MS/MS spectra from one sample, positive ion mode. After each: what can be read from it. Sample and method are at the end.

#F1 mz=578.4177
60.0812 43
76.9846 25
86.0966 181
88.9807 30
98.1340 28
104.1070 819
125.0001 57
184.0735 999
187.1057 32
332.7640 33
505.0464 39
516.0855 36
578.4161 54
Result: lysophosphatidylcholine; LPC 22:1; C30H60NO7P; [M+H]+. Double-bond position and branching are not determined. RT 459 s.
Fragment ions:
60.0812: C3H10N+
86.0966: C5H12N+
104.1070: C5H14NO+
125.0001: C2H6O4P+
184.0735: C5H15NO4P+
578.4161: C30H61NO7P+ precursor

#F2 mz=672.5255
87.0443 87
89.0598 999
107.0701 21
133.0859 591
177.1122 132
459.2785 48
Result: Likely formula C34H70O11 ([M+NH4]+, ion C34H74NO11+). Likely class: Organooxygen compounds. Estimated probability 0.92. RT 460 s.
Structure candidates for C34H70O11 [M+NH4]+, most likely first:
CCCCCCCCCCCCCCOCCOCCOCCOCCOCCOCCOCCOCCOCCOCCO, p=28%
CCCCCCCCCCCCC(C)OCCOCCOCCOCCOCCOCCOCCOCCOCCOCCO (in silico), p=5%
something else, p=67%
Fragment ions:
87.0443: C4H7O2+
89.0598: C4H9O2+
133.0859: C6H13O3+
177.1122: C8H17O4+
459.2785: C20H43O11+

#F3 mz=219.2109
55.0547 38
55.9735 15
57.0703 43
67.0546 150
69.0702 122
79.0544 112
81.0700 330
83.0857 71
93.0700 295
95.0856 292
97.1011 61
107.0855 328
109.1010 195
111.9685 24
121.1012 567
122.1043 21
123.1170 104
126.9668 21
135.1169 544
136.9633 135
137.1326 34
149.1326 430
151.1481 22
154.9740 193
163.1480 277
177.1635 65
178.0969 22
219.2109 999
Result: Composition C16H27+; not identified further. Estimated probability 1.00. RT 461 s.
Fragment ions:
55.0547: C4H7+
57.0703: C4H9+
67.0546: C5H7+
69.0702: C5H9+
79.0544: C6H7+
81.0700: C6H9+
83.0857: C6H11+
93.0700: C7H9+
95.0856: C7H11+
97.1011: C7H13+
107.0855: C8H11+
109.1010: C8H13+
121.1012: C9H13+
123.1170: C9H15+
135.1169: C10H15+
137.1326: C10H17+
149.1326: C11H17+
163.1480: C12H19+
177.1635: C13H21+
219.2109: C16H27+ precursor

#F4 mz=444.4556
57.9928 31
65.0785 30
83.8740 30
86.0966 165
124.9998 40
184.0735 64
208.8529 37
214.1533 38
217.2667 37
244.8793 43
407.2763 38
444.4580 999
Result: Unassigned. RT 464 s.

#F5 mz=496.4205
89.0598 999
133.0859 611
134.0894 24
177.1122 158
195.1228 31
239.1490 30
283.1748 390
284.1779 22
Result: Likely formula C26H54O7 ([M+NH4]+, ion C26H58NO7+). Likely class: Organooxygen compounds. Estimated probability 0.92. RT 466 s.
Structure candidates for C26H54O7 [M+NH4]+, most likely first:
3,6,9,12,15,18-Hexaoxadotriacontan-1-ol, CCCCCCCCCCCCCCOCCOCCOCCOCCOCCOCCO, p=30%
CCCCCCCCCCCCC(C)OCCOCCOCCOCCOCCOCCO (in silico), p=7%
something else, p=63%
Fragment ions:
283.1748: C12H27O7+

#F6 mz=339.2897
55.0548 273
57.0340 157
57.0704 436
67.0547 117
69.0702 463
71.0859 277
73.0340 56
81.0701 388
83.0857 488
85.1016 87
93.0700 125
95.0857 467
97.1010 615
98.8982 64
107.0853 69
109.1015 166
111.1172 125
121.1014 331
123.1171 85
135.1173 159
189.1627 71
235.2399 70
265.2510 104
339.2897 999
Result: Likely formula C21H40O4 ([M+H-H2O]+, ion C21H39O3+). Likely class: Glycerolipids. Estimated probability 0.97. RT 468 s.
Fragment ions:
55.0548: C4H7+
57.0340: C3H5O+
57.0704: C4H9+
67.0547: C5H7+
69.0702: C5H9+
71.0859: C5H11+
81.0701: C6H9+
83.0857: C6H11+
85.1016: C6H13+
93.0700: C7H9+
95.0857: C7H11+
97.1010: C7H13+
107.0853: C8H11+
109.1015: C8H13+
111.1172: C8H15+
121.1014: C9H13+
123.1171: C9H15+
135.1173: C10H15+
339.2897: C21H39O3+ precursor

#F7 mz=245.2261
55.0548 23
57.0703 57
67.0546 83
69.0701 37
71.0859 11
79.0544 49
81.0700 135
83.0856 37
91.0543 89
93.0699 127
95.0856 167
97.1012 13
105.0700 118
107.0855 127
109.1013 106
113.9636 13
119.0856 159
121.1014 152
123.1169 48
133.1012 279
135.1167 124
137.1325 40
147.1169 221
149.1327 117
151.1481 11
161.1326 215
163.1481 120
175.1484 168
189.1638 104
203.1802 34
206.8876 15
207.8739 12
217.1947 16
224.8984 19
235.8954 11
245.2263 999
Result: Composition C18H29+; not identified further. Possibly formed in the source. Estimated probability 1.00. RT 474 s.
Fragment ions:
55.0548: C4H7+
57.0703: C4H9+
67.0546: C5H7+
69.0701: C5H9+
79.0544: C6H7+
81.0700: C6H9+
83.0856: C6H11+
91.0543: C7H7+
93.0699: C7H9+
95.0856: C7H11+
97.1012: C7H13+
105.0700: C8H9+
107.0855: C8H11+
109.1013: C8H13+
119.0856: C9H11+
121.1014: C9H13+
123.1169: C9H15+
133.1012: C10H13+
135.1167: C10H15+
137.1325: C10H17+
147.1169: C11H15+
149.1327: C11H17+
151.1481: C11H19+
161.1326: C12H17+
163.1481: C12H19+
175.1484: C13H19+
189.1638: C14H21+
203.1802: C15H23+
217.1947: C16H25+
245.2263: C18H29+ precursor

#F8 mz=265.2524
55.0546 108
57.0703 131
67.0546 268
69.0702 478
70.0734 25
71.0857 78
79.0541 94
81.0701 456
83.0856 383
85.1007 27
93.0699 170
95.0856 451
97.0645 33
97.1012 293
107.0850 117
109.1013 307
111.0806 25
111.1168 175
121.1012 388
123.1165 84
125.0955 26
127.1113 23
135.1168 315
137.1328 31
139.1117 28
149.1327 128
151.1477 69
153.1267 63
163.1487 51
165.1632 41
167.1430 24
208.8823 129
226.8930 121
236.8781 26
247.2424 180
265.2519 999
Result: C18H34O2, seen as [M+H-H2O]+: FA 18:1. Compound class: fatty acid. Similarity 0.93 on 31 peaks. RT 475 s.
Fragment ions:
55.0546: C4H7+
57.0703: C4H9+
67.0546: C5H7+
69.0702: C5H9+
71.0857: C5H11+
79.0541: C6H7+
81.0701: C6H9+
83.0856: C6H11+
85.1007: C6H13+
93.0699: C7H9+
95.0856: C7H11+
97.0645: C6H9O+
97.1012: C7H13+
107.0850: C8H11+
109.1013: C8H13+
111.0806: C7H11O+
111.1168: C8H15+
121.1012: C9H13+
123.1165: C9H15+
125.0955: C8H13O+
127.1113: C8H15O+
135.1168: C10H15+
137.1328: C10H17+
139.1117: C9H15O+
149.1327: C11H17+
151.1477: C11H19+
153.1267: C10H17O+
163.1487: C12H19+
165.1632: C12H21+
247.2424: C18H31+
265.2519: C18H33O+ precursor

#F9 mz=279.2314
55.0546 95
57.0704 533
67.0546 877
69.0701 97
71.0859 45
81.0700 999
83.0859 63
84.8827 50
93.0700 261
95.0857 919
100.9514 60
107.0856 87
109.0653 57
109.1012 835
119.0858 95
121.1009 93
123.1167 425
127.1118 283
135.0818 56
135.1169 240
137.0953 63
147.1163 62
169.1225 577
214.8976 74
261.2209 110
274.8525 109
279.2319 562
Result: Composition C18H31O2+; not identified further. Likely class: Fatty Acyls. Estimated probability 1.00. RT 483 s.
Fragment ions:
55.0546: C4H7+
57.0704: C4H9+
67.0546: C5H7+
69.0701: C5H9+
71.0859: C5H11+
81.0700: C6H9+
83.0859: C6H11+
93.0700: C7H9+
95.0857: C7H11+
107.0856: C8H11+
109.0653: C7H9O+
109.1012: C8H13+
119.0858: C9H11+
121.1009: C9H13+
123.1167: C9H15+
127.1118: C8H15O+
135.1169: C10H15+
137.0953: C9H13O+
147.1163: C11H15+
169.1225: C10H17O2+
261.2209: C18H29O+
279.2319: C18H31O2+ precursor

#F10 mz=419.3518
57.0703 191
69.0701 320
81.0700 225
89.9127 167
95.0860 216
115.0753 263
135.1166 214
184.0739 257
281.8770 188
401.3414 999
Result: Composition C27H47O3+; not identified further. Likely class: Steroids and steroid derivatives. Estimated probability 1.00. RT 486 s.
Fragment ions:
57.0703: C4H9+
69.0701: C5H9+
81.0700: C6H9+
95.0860: C7H11+
115.0753: C6H11O2+
135.1166: C10H15+
401.3414: C27H45O2+

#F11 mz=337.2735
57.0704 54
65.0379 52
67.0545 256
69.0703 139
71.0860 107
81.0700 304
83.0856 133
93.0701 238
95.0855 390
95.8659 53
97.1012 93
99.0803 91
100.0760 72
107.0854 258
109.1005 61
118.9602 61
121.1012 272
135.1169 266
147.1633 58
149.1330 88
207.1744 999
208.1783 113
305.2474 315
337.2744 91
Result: Composition C21H37O3+; not identified further. Possibly formed in the source. Estimated probability 0.99. RT 487 s.
Fragment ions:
57.0704: C4H9+
65.0379: C5H5+
67.0545: C5H7+
69.0703: C5H9+
71.0860: C5H11+
81.0700: C6H9+
83.0856: C6H11+
93.0701: C7H9+
95.0855: C7H11+
97.1012: C7H13+
99.0803: C6H11O+
107.0854: C8H11+
109.1005: C8H13+
121.1012: C9H13+
135.1169: C10H15+
149.1330: C11H17+
207.1744: C14H23O+
305.2474: C20H33O2+
337.2744: C21H37O3+ precursor

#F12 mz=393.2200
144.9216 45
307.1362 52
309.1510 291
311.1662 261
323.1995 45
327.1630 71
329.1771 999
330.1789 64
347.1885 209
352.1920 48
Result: Not annotated. RT 489 s.

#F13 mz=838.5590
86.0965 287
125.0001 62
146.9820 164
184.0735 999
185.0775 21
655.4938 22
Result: Composition C46H81NO10P+; not identified further. Likely class: Glycerophospholipids. Estimated probability 0.97. RT 499 s.
Fragment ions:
86.0965: C5H12N+
125.0001: C2H6O4P+
184.0735: C5H15NO4P+

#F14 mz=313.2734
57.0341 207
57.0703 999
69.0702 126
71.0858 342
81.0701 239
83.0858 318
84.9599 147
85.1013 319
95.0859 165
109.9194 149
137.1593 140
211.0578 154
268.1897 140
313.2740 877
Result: Composition C19H37O3+; not identified further. Likely class: Glycerolipids. Estimated probability 1.00. RT 499 s.
Fragment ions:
57.0341: C3H5O+
57.0703: C4H9+
69.0702: C5H9+
71.0858: C5H11+
81.0701: C6H9+
83.0858: C6H11+
85.1013: C6H13+
95.0859: C7H11+
313.2740: C19H37O3+ precursor

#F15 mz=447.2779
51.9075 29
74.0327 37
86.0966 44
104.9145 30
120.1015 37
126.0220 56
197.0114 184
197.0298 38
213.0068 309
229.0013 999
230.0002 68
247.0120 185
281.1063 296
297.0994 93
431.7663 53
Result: Unknown. RT 502 s.

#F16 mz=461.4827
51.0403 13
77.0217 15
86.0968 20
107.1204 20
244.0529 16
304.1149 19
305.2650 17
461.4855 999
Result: No confident match or formula. RT 522 s.

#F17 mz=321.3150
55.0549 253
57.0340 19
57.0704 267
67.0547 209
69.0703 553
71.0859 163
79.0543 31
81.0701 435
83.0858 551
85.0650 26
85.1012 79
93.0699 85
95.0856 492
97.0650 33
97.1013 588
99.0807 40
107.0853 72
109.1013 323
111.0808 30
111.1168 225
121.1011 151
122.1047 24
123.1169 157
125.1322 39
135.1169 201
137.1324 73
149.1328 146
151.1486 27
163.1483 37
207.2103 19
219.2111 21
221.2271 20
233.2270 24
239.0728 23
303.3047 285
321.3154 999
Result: Composition C22H41O+; not identified further. Likely class: Fatty Acyls. Estimated probability 1.00. RT 539 s.
Fragment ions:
55.0549: C4H7+
57.0704: C4H9+
67.0547: C5H7+
69.0703: C5H9+
71.0859: C5H11+
79.0543: C6H7+
81.0701: C6H9+
83.0858: C6H11+
85.0650: C5H9O+
85.1012: C6H13+
93.0699: C7H9+
95.0856: C7H11+
97.0650: C6H9O+
97.1013: C7H13+
99.0807: C6H11O+
107.0853: C8H11+
109.1013: C8H13+
111.0808: C7H11O+
111.1168: C8H15+
121.1011: C9H13+
123.1169: C9H15+
125.1322: C9H17+
135.1169: C10H15+
137.1324: C10H17+
149.1328: C11H17+
151.1486: C11H19+
163.1483: C12H19+
233.2270: C17H29+
303.3047: C22H39+
321.3154: C22H41O+ precursor

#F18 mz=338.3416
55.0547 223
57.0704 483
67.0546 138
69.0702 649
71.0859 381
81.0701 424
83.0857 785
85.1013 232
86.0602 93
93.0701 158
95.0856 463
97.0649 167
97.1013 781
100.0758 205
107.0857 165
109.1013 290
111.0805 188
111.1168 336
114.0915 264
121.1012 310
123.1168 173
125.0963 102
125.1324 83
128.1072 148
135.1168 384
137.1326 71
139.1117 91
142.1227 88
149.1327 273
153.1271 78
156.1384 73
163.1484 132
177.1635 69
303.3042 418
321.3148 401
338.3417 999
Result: FA 22:1 amide, C22H43NO, [M+H]+ (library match). (fatty acid amide). RT 543 s.
Fragment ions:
55.0547: C4H7+
57.0704: C4H9+
67.0546: C5H7+
69.0702: C5H9+
71.0859: C5H11+
81.0701: C6H9+
83.0857: C6H11+
85.1013: C6H13+
86.0602: C4H8NO+
93.0701: C7H9+
95.0856: C7H11+
97.0649: C6H9O+
97.1013: C7H13+
100.0758: C5H10NO+
107.0857: C8H11+
109.1013: C8H13+
111.0805: C7H11O+
111.1168: C8H15+
114.0915: C6H12NO+
121.1012: C9H13+
123.1168: C9H15+
125.0963: C8H13O+
125.1324: C9H17+
128.1072: C7H14NO+
135.1168: C10H15+
137.1326: C10H17+
139.1117: C9H15O+
142.1227: C8H16NO+
149.1327: C11H17+
156.1384: C9H18NO+
163.1484: C12H19+
177.1635: C13H21+
303.3042: C22H39+
321.3148: C22H41O+
338.3417: C22H44NO+ precursor

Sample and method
Sample origin: Mus musculus
Mass spectrometer: Q Exactive
Preparation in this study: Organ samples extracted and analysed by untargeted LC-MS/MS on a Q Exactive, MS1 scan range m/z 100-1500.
Run details: sex: female
Dataset: ABX 3D Mouse Plates 22-28
